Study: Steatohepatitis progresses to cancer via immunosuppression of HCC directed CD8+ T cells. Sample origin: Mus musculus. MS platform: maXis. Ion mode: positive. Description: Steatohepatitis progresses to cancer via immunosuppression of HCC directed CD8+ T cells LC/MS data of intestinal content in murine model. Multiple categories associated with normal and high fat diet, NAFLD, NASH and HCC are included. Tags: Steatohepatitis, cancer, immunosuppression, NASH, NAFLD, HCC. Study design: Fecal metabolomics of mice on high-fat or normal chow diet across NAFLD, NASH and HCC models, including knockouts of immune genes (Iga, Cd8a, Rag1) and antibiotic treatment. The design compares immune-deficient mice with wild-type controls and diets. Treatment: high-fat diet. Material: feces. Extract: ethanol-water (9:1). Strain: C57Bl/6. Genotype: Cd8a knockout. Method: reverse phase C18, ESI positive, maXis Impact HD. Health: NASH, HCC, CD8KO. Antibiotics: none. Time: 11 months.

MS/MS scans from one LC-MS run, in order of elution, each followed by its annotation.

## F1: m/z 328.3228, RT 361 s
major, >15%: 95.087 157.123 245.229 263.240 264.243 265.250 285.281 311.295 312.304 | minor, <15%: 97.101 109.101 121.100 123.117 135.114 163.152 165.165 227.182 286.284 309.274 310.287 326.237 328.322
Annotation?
Composition C20H42NO2+; not identified further.
Peak formulas, by exact mass: 95.087 C7H11+; 97.101 C7H13+; 109.101 C8H13+; 123.117 C9H15+; 157.123 C9H17O2+; 165.165 C12H21+; 285.281 C18H37O2+ (C2H5N lost); 311.295 C20H39O2+ (NH3 lost); 328.322 precursor

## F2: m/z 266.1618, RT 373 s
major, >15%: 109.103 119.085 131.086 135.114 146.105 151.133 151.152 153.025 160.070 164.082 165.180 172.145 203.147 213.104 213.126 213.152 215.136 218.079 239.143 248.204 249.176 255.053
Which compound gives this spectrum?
Unknown.

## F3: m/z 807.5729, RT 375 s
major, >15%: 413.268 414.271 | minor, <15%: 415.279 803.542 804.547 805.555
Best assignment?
Composition C48H80NaO8+; not identified further.
Structure candidates for C24H40O4 [2M+Na]+, most likely first: ChenoDeoxyCholic acid, CC(CCC(=O)O)C1CCC2C3C(O)CC4CC(O)CCC4(C)C3CCC12C, p=0.12; Hyodeoxycholic acid, CC(CCC(=O)O)C1CCC2C3CC(O)C4CC(O)CCC4(C)C3CCC12C, p=0.09; CC(CCC(=O)O)C1CCC2C3CCC4CC(O)CCC4(C)C3C(O)CC12C, p=0.07; Isodeoxycholic acid, CC(CCC(=O)O)C1CCC2C3C(O)CC4CCCCC4(C)C3CC(O)C12C, p=0.03; none of these, p=0.69
